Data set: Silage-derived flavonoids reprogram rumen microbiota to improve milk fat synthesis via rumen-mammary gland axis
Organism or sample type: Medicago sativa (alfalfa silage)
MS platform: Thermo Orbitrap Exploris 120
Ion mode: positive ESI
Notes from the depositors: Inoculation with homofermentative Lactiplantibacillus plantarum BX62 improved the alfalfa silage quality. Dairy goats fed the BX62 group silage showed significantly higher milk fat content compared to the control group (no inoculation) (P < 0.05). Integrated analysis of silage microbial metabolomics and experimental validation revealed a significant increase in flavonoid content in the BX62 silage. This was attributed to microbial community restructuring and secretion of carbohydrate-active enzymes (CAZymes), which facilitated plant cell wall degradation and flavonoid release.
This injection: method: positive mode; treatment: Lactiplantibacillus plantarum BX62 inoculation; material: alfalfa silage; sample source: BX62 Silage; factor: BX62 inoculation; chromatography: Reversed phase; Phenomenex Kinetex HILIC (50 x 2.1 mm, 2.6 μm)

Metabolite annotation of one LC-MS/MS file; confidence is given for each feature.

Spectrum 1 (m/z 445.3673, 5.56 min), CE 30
over 50% at m/z 57.070 [C4H9+] 69.070 [C5H9+] 165.091 [C10H13O2+] 225.091 427.357 [C29H47O2+ (loss of H2O)] 445.368 [C29H49O3+ precursor].
20 to 50% at m/z 71.085 [C5H11+] 81.070 [C6H9+] 83.085 [C6H11+] 95.085 [C7H11+] 97.101 [C7H13+] 139.075 [C8H11O2+] 203.107 [C13H15O2+] 226.094.
Result: The ion is C29H49O3+. Class: Prenol lipids.

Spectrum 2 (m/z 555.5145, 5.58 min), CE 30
over 50% at m/z 555.515 [C38H67O2+ precursor].
5 to 20% at m/z 69.070 [C5H9+] 71.085 [C5H11+] 81.070 [C6H9+] 83.085 [C6H11+] 95.085 [C7H11+] 105.070 [C8H9+] 109.101 [C8H13+] 119.085 [C9H11+] 121.101 [C9H13+] 123.117 [C9H15+] 133.101 [C10H13+] 147.117 [C11H15+] 303.232 [C20H31O2+].
Result: Level 4: C38H67O2+.

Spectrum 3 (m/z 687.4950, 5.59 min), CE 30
over 50% at m/z 575.502 [C37H67O4+].
20 to 50% at m/z 576.505.
5 to 20% at m/z 81.070 [C6H9+] 83.085 [C6H11+] 85.101 [C6H13+] 93.070 [C7H9+] 95.085 [C7H11+] 107.086 [C8H11+] 109.101 [C8H13+] 123.116 [C9H15+] 169.026 [C4H10O5P+] 313.274 [C19H37O3+] 574.491.
up to 5% at m/z 337.274 [C21H37O3+].
Result: Likely formula C38H71O8P ([M+H]+, ion C38H72O8P+). Class: Glycerophospholipids.
Candidates for C38H71O8P [M+H]+, with the chance of each: CCCCCC=CCC=CCCCCCCCC(=O)OC(COC(=O)CCCCCCCCCCCCCCC)COP(=O)(O)OC, p=0.30 | CCCCCC=CCC=CCCCCCCCC(=O)OCC(COP(=O)(O)OC)OC(=O)CCCCCCCCCCCCCCC (in silico), p=0.05 | not listed, p=0.65

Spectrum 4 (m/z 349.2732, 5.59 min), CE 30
over 50% at m/z 349.273 [C22H37O3+ precursor].
20 to 50% at m/z 179.143 [C12H19O+].
5 to 20% at m/z 123.080 [C8H11O+] 293.211 [C18H29O3+ (loss of C4H8)].
up to 5% at m/z 69.070 [C5H9+] 71.086 [C5H11+] 81.070 [C6H9+] 95.085 [C7H11+] 107.086 [C8H11+] 109.101 [C8H13+] 121.101 [C9H13+] 180.146 294.215 331.263 [C22H35O2+ (loss of H2O)].
Result: The ion is C22H37O3+.

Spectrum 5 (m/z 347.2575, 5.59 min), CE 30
over 50% at m/z 347.258 [C22H35O3+ precursor].
20 to 50% at m/z 177.127 [C12H17O+].
5 to 20% at m/z 135.080 [C9H11O+] 291.196 [C18H27O3+ (loss of C4H8)].
up to 5% at m/z 69.070 [C5H9+] 81.070 [C6H9+] 97.065 [C6H9O+] 109.065 [C7H9O+] 119.085 [C9H11+] 123.080 [C8H11O+] 145.102 [C11H13+] 149.096 [C10H13O+] 191.143 [C13H19O+] 329.248 [C22H33O2+ (loss of H2O)].
Result: The ion is C22H35O3+.

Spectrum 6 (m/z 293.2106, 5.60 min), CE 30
over 50% at m/z 219.174 [C15H23O+ (loss of C3H6O2)].
20 to 50% at m/z 275.201 [C18H27O2+ (loss of H2O)] 293.211 [C18H29O3+ precursor].
5 to 20% at m/z 57.033 [C3H5O+] 81.070 [C6H9+] 93.070 [C7H9+] 95.085 [C7H11+] 107.086 [C8H11+] 109.101 [C8H13+] 119.085 [C9H11+] 121.101 [C9H13+] 133.101 [C10H13+] 149.096 [C10H13O+] 220.178.
Result: The ion is C18H29O3+.

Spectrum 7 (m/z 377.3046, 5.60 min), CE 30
over 50% at m/z 377.305 [C24H41O3+ precursor].
20 to 50% at m/z 179.143 [C12H19O+].
5 to 20% at m/z 69.070 [C5H9+] 81.070 [C6H9+] 95.085 [C7H11+] 123.080 [C8H11O+] 331.263 [C22H35O2+ (loss of C2H6O)].
up to 5% at m/z 71.086 [C5H11+] 93.069 [C7H9+] 107.086 [C8H11+] 109.101 [C8H13+] 119.086 [C9H11+] 121.101 [C9H13+] 321.241 [C20H33O3+ (loss of C4H8)].
Result: Likely formula C24H40O3 ([M+H]+, ion C24H41O3+). Class: Fatty Acyls.
Candidates for C24H40O3 [M+H]+, with the chance of each: CCCCCc1oc(C=CCCCCCCCCC(=O)OCC)c(C)c1C (in silico), p=0.16 | not listed, p=0.84

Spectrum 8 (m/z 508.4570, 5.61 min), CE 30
over 50% at m/z 89.060 133.086.
20 to 50% at m/z 57.070 [C4H9+] 71.085 [C5H11+] 85.101 [C6H13+] 239.149 [C10H23O6+] 491.430 [C28H59O6+ (loss of NH3)].
5 to 20% at m/z 69.070 [C5H9+] 81.070 [C6H9+] 83.085 [C6H11+] 95.085 [C7H11+] 97.101 [C7H13+] 177.112 492.437.
Result: Likely formula C28H58O6 ([M+NH4]+, ion C28H62NO6+).
Candidates for C28H58O6 [M+NH4]+, with the chance of each: 2-[2-[2-[2-(2-octadecoxyethoxy)ethoxy]ethoxy]ethoxy]ethanol, CCCCCCCCCCCCCCCCCCOCCOCCOCCOCCOCCO, p=0.32 | not listed, p=0.68

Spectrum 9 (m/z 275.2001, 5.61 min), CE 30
over 50% at m/z 275.201 [C18H27O2+ precursor].
20 to 50% at m/z 133.101 [C10H13+] 219.174 [C15H23O+ (loss of C3H4O)].
5 to 20% at m/z 81.070 [C6H9+] 91.054 [C7H7+] 95.085 [C7H11+] 105.070 [C8H9+] 107.086 [C8H11+] 119.085 [C9H11+] 145.101 [C11H13+] 147.117 [C11H15+] 149.096 [C10H13O+] 159.117 [C12H15+] 257.190 [C18H25O+ (loss of H2O)].
Result: The ion is C18H27O2+. Class: Fatty Acyls. Possibly formed in the source.

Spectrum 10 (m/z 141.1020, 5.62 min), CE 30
over 50% at m/z 124.076 [C7H10NO+ (loss of NH3)].
20 to 50% at m/z 84.044 [C4H6NO+ (loss of C3H7N)].
5 to 20% at m/z 141.102 [C7H13N2O+ precursor].
up to 5% at m/z 58.065 [C3H8N+ (loss of C4H5NO)] 125.079.
Result: The ion is C7H13N2O+.

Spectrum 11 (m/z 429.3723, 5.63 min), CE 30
over 50% at m/z 165.091 [C10H13O2+] 429.373 [C29H49O2+ precursor].
5 to 20% at m/z 57.070 [C4H9+] 71.085 [C5H11+] 81.070 [C6H9+] 85.101 [C6H13+] 95.085 [C7H11+] 120.081 149.096 [C10H13O+] 163.112 [C11H15O+] 177.091 [C11H13O2+] 191.107 [C12H15O2+] 205.122 [C13H17O2+] 219.138 [C14H19O2+].
Result: The ion is C29H49O2+. Class: Prenol lipids.
Candidates, with the chance of each: Cc1c(C)c2c(c(C)c1O)C=CC(C)(CCCC(C)CCCC(C)CCCC(C)C)O2 as [M+H]+, p=0.12 | Tocopherylquinone, CC1=C(C)C(=O)C(CCC(C)(O)CCCC(C)CCCC(C)CCCC(C)C)=C(C)C1=O as [M+H-H2O]+, p=0.09 | Cc1c(C)c2c(c(C)c1O)CCC(C)(CCCC(C)CCCC(C)CCCC(C)(C)O)O2 as [M+H-H2O]+, p=0.04 | 13-hydroxy-alpha-tocopherol, Cc1c(C)c2c(c(C)c1O)CCC(C)(CCCC(C)CCCC(C)CCCC(C)CO)O2 as [M+H-H2O]+, p=0.03 | not listed, p=0.72

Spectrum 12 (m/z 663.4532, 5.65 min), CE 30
over 50% at m/z 495.265 [C30H40O4P+] 551.328 [C34H48O4P+].
20 to 50% at m/z 439.203 [C26H32O4P+] 607.390 [C38H56O4P+ (loss of C4H8)] 663.454 [C42H64O4P+ precursor].
5 to 20% at m/z 383.141 [C22H24O4P+] 440.206 496.269 552.331 608.394.
up to 5% at m/z 327.078 [C18H16O4P+] 384.144.
Result: Putatively Tris(2,4-di-tert-butylphenyl)phosphate (C42H63O4P, [M+H]+): CC(C)(C)c1ccc(OP(=O)(Oc2ccc(C(C)(C)C)cc2C(C)(C)C)Oc2ccc(C(C)(C)C)cc2C(C)(C)C)c(C(C)(C)C)c1. Belongs to Organic acids and derivatives / Organic phosphoric acids and derivatives.

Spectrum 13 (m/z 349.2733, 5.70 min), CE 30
over 50% at m/z 349.273 [C22H37O3+ precursor].
20 to 50% at m/z 179.143 [C12H19O+].
5 to 20% at m/z 123.080 [C8H11O+] 293.211 [C18H29O3+ (loss of C4H8)].
up to 5% at m/z 69.070 [C5H9+] 81.070 [C6H9+] 83.086 [C6H11+] 95.085 [C7H11+] 107.085 [C8H11+] 119.085 [C9H11+] 121.101 [C9H13+] 180.147 294.214 331.264 [C22H35O2+ (loss of H2O)].
Result: The ion is C22H37O3+.

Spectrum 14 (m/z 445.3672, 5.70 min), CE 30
over 50% at m/z 57.070 [C4H9+] 69.070 [C5H9+] 71.086 [C5H11+] 73.028 [C3H5O2+] 83.085 [C6H11+] 85.101 [C6H13+] 105.000 139.075 [C8H11O2+].
20 to 50% at m/z 81.070 [C6H9+] 95.085 [C7H11+] 97.101 [C7H13+] 111.117 [C8H15+] 121.065 [C8H9O+] 140.079.
Result: The ion is C29H49O3+.
Candidates for C29H48O3 [M+H]+, with the chance of each: CC(=CC(=O)c1c(C)c(O)c(C)c(C)c1O)CCCC(C)CCCC(C)CCCC(C)C, p=0.06 | CC(=CCC1=C(C)C(=O)C2(C)OC2(C)C1=O)CCCC(C)CCCC(C)CCCC(C)C, p=0.03 | Cc1c(C)c2c(c(C=O)c1O)CCC(C)(CCCC(C)CCCC(C)CCCC(C)C)O2, p=0.03 | Cc1cc2c(c(C)c1O)C(=O)CC(C)(CCCC(C)CCCC(C)CCCCC(C)C)O2 (in silico), p=0.03 | not listed, p=0.85

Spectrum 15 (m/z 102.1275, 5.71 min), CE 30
over 50% at m/z 102.128 [C6H16N+ precursor].
20 to 50% at m/z 60.044 60.081 [C3H10N+ (loss of C3H6)].
5 to 20% at m/z 42.034 43.054 [C3H7+ (loss of C3H9N)].
up to 5% at m/z 41.039 [C3H5+ (loss of C3H11N)] 43.018 46.065 56.050 58.065 59.049 74.060 84.081 85.028.
Result: The ion is C6H16N+. Class: Organonitrogen compounds.

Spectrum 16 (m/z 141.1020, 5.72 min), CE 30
over 50% at m/z 124.076 [C7H10NO+ (loss of NH3)].
20 to 50% at m/z 84.044 [C4H6NO+ (loss of C3H7N)].
5 to 20% at m/z 141.102 [C7H13N2O+ precursor].
up to 5% at m/z 58.065 [C3H8N+ (loss of C4H5NO)] 125.079.
Result: The ion is C7H13N2O+.

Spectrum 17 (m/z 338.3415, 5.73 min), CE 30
over 50% at m/z 338.342 [C22H44NO+ precursor].
20 to 50% at m/z 57.070 [C4H9+] 69.070 [C5H9+] 83.086 [C6H11+] 97.101 [C7H13+] 321.315 [C22H41O+ (loss of NH3)].
5 to 20% at m/z 71.086 [C5H11+] 81.070 [C6H9+] 95.085 [C7H11+] 109.101 [C8H13+] 111.117 [C8H15+] 114.091 [C6H12NO+] 135.117 [C10H15+] 303.305 [C22H39+ (loss of H2O + NH3)].
Result: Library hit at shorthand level: FA 22:1 amide | C22H43NO | [M+H]+. Belongs to fatty acid amide.

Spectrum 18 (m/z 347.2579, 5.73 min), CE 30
over 50% at m/z 347.258 [C22H35O3+ precursor].
20 to 50% at m/z 177.127 [C12H17O+].
5 to 20% at m/z 135.081 [C9H11O+] 291.196 [C18H27O3+ (loss of C4H8)].
up to 5% at m/z 81.070 [C6H9+] 95.086 [C7H11+] 97.065 [C6H9O+] 107.086 [C8H11+] 109.064 [C7H9O+] 123.080 [C8H11O+] 133.101 [C10H13+] 149.096 [C10H13O+] 191.143 [C13H19O+] 329.247 [C22H33O2+ (loss of H2O)].
Result: Likely formula C22H34O3 ([M+H]+, ion C22H35O3+).
Candidates for C22H34O3 [M+H]+, with the chance of each: CCCC=Cc1oc(C=CCCCCCCCCC(=O)O)c(C)c1C (in silico), p=0.17 | not listed, p=0.83

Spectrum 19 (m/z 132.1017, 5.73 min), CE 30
over 50% at m/z 86.096 [C5H12N+ (loss of CH2O2)].
5 to 20% at m/z 132.102 [C6H14NO2+ precursor].
up to 5% at m/z 69.070 87.100.
Result: Likely formula C6H13NO2 ([M+H]+, ion C6H14NO2+). Class: Carboxylic acids and derivatives.
Candidates for C6H13NO2 [M+H]+, with the chance of each: 2-(propylamino)propanoic acid, CCCNC(C)C(=O)O, p=0.07 | Leucine, CC(C)CC(N)C(=O)O, p=0.07 | not listed, p=0.86

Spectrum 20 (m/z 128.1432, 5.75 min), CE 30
over 50% at m/z 128.143 [C8H18N+ precursor].
5 to 20% at m/z 69.070 [C5H9+ (loss of C3H9N)].
up to 5% at m/z 44.050 [C2H6N+ (loss of C6H12)] 55.054 [C4H7+ (loss of C4H11N)] 82.065 100.076.
Result: Likely formula C8H17N ([M+H]+, ion C8H18N+).

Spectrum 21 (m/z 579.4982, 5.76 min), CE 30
over 50% at m/z 67.054 [C5H7+] 81.070 [C6H9+] 83.086 [C6H11+] 95.085 [C7H11+] 97.101 [C7H13+] 109.101 [C8H13+] 279.231.
20 to 50% at m/z 69.070 [C5H9+] 71.085 [C5H11+] 85.101 [C6H13+] 121.101 [C9H13+] 123.117 [C9H15+] 135.117 [C10H15+] 262.254.
Result: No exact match. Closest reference: DG 34:1 ([M+H-H2O]+ 577.5190), shifted by +1.9793 (+O -CH2). Ion formula C36H67O5+. The formula is firmer than the structure.

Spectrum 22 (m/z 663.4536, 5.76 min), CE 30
over 50% at m/z 439.203 [C26H32O4P+] 495.266 [C30H40O4P+] 551.328 [C34H48O4P+] 607.391 [C38H56O4P+ (loss of C4H8)].
20 to 50% at m/z 383.141 [C22H24O4P+] 663.452 [C42H64O4P+ precursor].
5 to 20% at m/z 327.078 [C18H16O4P+] 440.207 496.269 552.331 608.394.
up to 5% at m/z 95.085 332.266 384.145.
Result: Tris(2,4-di-tert-butylphenyl)phosphate, C42H63O4P, [M+H]+, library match (level 2). SMILES CC(C)(C)c1ccc(OP(=O)(Oc2ccc(C(C)(C)C)cc2C(C)(C)C)Oc2ccc(C(C)(C)C)cc2C(C)(C)C)c(C(C)(C)C)c1. Class: Organic acids and derivatives > Organic phosphoric acids and derivatives.

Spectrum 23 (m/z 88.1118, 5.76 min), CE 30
over 50% at m/z 46.065 [C2H8N+ (loss of C3H6)] 88.112 [C5H14N+ precursor].
up to 5% at m/z 41.039 42.034 43.018 43.054 [C3H7+ (loss of C2H7N)] 70.065 71.086 [C5H11+ (loss of NH3)] 72.045.
Result: Likely formula C5H13N ([M+H]+, ion C5H14N+). Class: Organonitrogen compounds.
Candidates for C5H13N [M+H]+, with the chance of each: N-ethylpropan-1-amine, CCCNCC, p=0.16 | N,N-dimethylpropan-1-amine, CCCN(C)C, p=0.08 | N-ethylpropan-2-amine, CCNC(C)C, p=0.04 | methanidyl-methyl-propan-2-ylazanium, [CH2-][NH+](C)C(C)C, p=0.03 | not listed, p=0.69

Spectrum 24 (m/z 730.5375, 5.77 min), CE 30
over 50% at m/z 573.487 [C37H65O4+] 575.503 [C37H67O4+].
20 to 50% at m/z 574.491 576.506.
5 to 20% at m/z 81.070 [C6H9+] 83.085 [C6H11+] 95.085 [C7H11+] 109.101 [C8H13+] 169.026 [C4H10O5P+] 313.274 [C19H37O3+] 593.274 594.278 601.516 671.395.
Result: The ion is C40H77NO8P+. Class: Glycerophospholipids.

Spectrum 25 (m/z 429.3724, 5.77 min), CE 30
over 50% at m/z 165.091 [C10H13O2+] 429.373 [C29H49O2+ precursor].
5 to 20% at m/z 57.070 [C4H9+] 71.085 [C5H11+] 85.101 [C6H13+] 149.096 [C10H13O+] 163.112 [C11H15O+] 175.112 [C12H15O+] 177.091 [C11H13O2+] 191.107 [C12H15O2+] 205.122 [C13H17O2+] 219.138 [C14H19O2+].
up to 5% at m/z 95.085 [C7H11+] 166.094.
Result: The ion is C29H49O2+. Class: Prenol lipids.

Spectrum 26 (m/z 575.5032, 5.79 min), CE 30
over 50% at m/z 575.503 [C37H67O4+ precursor].
20 to 50% at m/z 81.070 [C6H9+] 95.085 [C7H11+].
5 to 20% at m/z 67.054 [C5H7+] 69.070 [C5H9+] 71.086 [C5H11+] 83.085 [C6H11+] 85.101 [C6H13+] 97.101 [C7H13+] 109.101 [C8H13+] 123.117 [C9H15+].
up to 5% at m/z 63.946 93.070 [C7H9+] 121.101 [C9H13+].
Result: The ion is C37H67O4+. Class: Glycerolipids.

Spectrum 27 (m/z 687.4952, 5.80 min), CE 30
over 50% at m/z 575.503 [C37H67O4+].
5 to 20% at m/z 74.096 81.070 [C6H9+] 83.086 [C6H11+] 95.085 [C7H11+] 109.101 [C8H13+] 123.117 [C9H15+] 169.026 [C4H10O5P+] 313.275 574.490 576.506.
up to 5% at m/z 85.101 [C6H13+] 97.101 [C7H13+] 337.274 [C21H37O3+].
Result: Likely formula C38H71O8P ([M+H]+, ion C38H72O8P+). Class: Glycerophospholipids.
Candidates for C38H71O8P [M+H]+, with the chance of each: CCCCCC=CCC=CCCCCCCCC(=O)OC(COC(=O)CCCCCCCCCCCCCCC)COP(=O)(O)OC, p=0.30 | CCCCCC=CCC=CCCCCCCCC(=O)OCC(COP(=O)(O)OC)OC(=O)CCCCCCCCCCCCCCC (in silico), p=0.05 | not listed, p=0.65

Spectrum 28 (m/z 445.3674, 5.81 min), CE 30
over 50% at m/z 139.075 [C8H11O2+] 445.367 [C29H49O3+ precursor].
20 to 50% at m/z 57.070 [C4H9+] 69.070 [C5H9+] 71.086 [C5H11+] 81.070 [C6H9+] 83.085 [C6H11+] 95.085 [C7H11+] 97.101 [C7H13+] 109.101 [C8H13+] 111.117 [C8H15+] 165.091 [C10H13O2+] 289.289 [C21H37+] 307.300 [C21H39O+].
Result: The ion is C29H49O3+.

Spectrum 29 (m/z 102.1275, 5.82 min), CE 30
over 50% at m/z 102.128 [C6H16N+ precursor].
20 to 50% at m/z 60.081 [C3H10N+ (loss of C3H6)].
5 to 20% at m/z 60.044.
up to 5% at m/z 41.039 [C3H5+ (loss of C3H11N)] 42.034 43.054 [C3H7+ (loss of C3H9N)] 46.065.
Result: The ion is C6H16N+. Class: Organonitrogen compounds.

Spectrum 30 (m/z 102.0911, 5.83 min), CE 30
over 50% at m/z 60.081 [C3H10N+ (loss of C2H2O)].
20 to 50% at m/z 60.044 [C2H6NO+ (loss of C3H6)] 102.091 [C5H12NO+ precursor].
5 to 20% at m/z 41.039 [C3H5+ (loss of C2H7NO)] 42.034 [C2H4N+ (loss of C3H8O)] 43.054 [C3H7+ (loss of C2H5NO)].
up to 5% at m/z 46.065 56.049 59.049.
Result: The ion is C5H12NO+. Possibly formed in the source.
